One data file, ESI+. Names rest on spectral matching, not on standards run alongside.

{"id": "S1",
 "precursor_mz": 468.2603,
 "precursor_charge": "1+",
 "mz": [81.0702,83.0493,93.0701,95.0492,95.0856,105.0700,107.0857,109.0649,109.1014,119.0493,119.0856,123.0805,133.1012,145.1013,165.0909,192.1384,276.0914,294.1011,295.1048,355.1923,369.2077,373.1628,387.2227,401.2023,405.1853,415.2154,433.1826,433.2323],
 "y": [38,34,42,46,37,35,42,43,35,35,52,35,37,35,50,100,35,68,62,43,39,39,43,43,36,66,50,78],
 "label": ["C6H9+","C5H7O+","C7H9+","C6H7O+","C7H11+","C8H9+","C8H11+","C7H9O+","C8H13+","C8H7O+","C9H11+","C8H11O+","C10H13+","","C10H13O2+","C12H18NO+","","","C14H17NO6+•","","","","","","","","",""]}
ID: The ion is C24H38NO8+. Eluted at 7.9 min.

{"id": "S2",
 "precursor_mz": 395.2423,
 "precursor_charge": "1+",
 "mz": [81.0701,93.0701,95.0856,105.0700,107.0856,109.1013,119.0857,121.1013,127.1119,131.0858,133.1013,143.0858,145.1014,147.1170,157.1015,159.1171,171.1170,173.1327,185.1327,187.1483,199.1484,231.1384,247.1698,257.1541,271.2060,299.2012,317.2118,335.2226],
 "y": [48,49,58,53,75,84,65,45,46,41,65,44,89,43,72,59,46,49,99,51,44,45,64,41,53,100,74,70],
 "label": ["C6H9+","C7H9+","C7H11+","C8H9+","C8H11+","C8H13+","C9H11+","C9H13+","C8H15O+","C10H11+","C10H13+","C11H11+","","C11H15+","C12H13+","C12H15+","C13H15+","C13H17+","C14H17+","C14H19+","C15H19+","C15H19O2+","C16H23O2+","","C19H27O+","C20H27O2+ (loss of C2H8O4)","C20H29O3+ (loss of C2H6O3)","C20H31O4+ (loss of C2H4O2)"]}
ID: Ion C22H35O6+, likely [M+H]+ of C22H34O6; structure open. Eluted at 7.9 min.

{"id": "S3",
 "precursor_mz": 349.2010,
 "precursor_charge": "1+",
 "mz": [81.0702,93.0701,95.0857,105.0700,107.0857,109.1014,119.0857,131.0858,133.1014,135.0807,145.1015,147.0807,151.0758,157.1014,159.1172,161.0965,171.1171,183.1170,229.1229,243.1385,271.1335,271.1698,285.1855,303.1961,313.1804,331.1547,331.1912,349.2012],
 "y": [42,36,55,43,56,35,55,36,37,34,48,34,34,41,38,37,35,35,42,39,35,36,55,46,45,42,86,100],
 "label": ["C6H9+","C7H9+","C7H11+","C8H9+","C8H11+","C8H13+","C9H11+","C10H11+","C10H13+","C9H11O+","","C10H11O+","C9H11O2+","C12H13+","C12H15+","C11H13O+","C13H15+","C14H15+","C15H17O2+","C16H19O2+","C17H19O3+ (loss of C3H10O2)","C18H23O2+ (loss of C2H6O3)","C19H25O2+ (loss of CH2O2 + H2O)","C19H27O3+ (loss of CH2O2)","C20H25O3+ (loss of 2 H2O)","","C20H27O4+ (loss of H2O)","C20H29O5+ (precursor)"]}
ID: The ion is C20H29O5+. Eluted at 7.9 min.

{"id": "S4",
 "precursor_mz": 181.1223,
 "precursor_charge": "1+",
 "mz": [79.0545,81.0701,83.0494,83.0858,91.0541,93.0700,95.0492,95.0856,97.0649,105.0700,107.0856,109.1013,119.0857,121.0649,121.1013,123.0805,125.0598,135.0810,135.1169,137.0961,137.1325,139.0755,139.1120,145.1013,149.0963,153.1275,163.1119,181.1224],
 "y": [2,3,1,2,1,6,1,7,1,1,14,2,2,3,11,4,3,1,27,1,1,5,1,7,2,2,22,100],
 "label": ["C6H7+","C6H9+","","C6H11+ (loss of C5H6O2)","C7H7+ (loss of C4H10O2)","C7H9+ (loss of C4H8O2)","","C7H11+ (loss of C4H6O2)","C6H9O+ (loss of C5H8O)","C8H9+ (loss of C3H8O2)","C8H11+ (loss of C3H6O2)","C8H13+ (loss of C3H4O2)","C9H11+ (loss of C2H6O2)","C8H9O+ (loss of C3H8O)","C9H13+ (loss of C2H4O2)","C8H11O+ (loss of C3H6O)","C7H9O2+ (loss of C4H8)","","C10H15+ (loss of CH2O2)","","C10H17+ (loss of CO2)","C8H11O2+ (loss of C3H6)","","","","C10H17O+ (loss of CO)","C11H15O+ (loss of H2O)","C11H17O2+ (precursor)"]}
ID: Neutral formula C11H16O2 ([M+H]+); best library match Dihydroactinidiolide, SMILES CC1(C)CCCC2(C)OC(=O)C=C12. (Organoheterocyclic compounds / Benzofurans). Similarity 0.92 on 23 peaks. Eluted at 8.0 min.

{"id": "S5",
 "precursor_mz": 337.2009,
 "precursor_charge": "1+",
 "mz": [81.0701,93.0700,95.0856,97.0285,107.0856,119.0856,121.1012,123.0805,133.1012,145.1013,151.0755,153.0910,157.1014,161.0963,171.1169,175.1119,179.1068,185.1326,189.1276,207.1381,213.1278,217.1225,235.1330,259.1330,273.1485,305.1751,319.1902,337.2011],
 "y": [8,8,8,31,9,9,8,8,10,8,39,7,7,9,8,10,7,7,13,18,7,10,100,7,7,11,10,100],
 "label": ["C6H9+","C7H9+","C7H11+","C5H5O2+","C8H11+","C9H11+","C9H13+","C8H11O+","C10H13+","","C9H11O2+","C9H13O2+","C12H13+","C11H13O+","C13H15+","C12H15O+","C11H15O2+","C14H17+","C13H17O+","C13H19O2+","","C14H17O2+","C14H19O3+","C16H19O3+ (loss of C3H10O2)","C17H21O3+ (loss of C2H8O2)","C18H25O4+ (loss of CH4O)","C19H27O4+ (loss of H2O)","C19H29O5+ (precursor)"]}
ID: The ion is C19H29O5+. Eluted at 8.0 min.

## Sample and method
Source given for the study: environmental samples
Instrument: Q Exactive
Preparation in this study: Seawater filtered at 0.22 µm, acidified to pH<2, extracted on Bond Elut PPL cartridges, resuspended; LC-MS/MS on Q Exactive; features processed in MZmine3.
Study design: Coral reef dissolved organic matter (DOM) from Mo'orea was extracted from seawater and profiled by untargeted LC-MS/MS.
Setting: coral reef, Mo'orea
Method: Q Exactive LC-MS/MS, PPL extract
Material: seawater DOM (PPL extract)
Dataset: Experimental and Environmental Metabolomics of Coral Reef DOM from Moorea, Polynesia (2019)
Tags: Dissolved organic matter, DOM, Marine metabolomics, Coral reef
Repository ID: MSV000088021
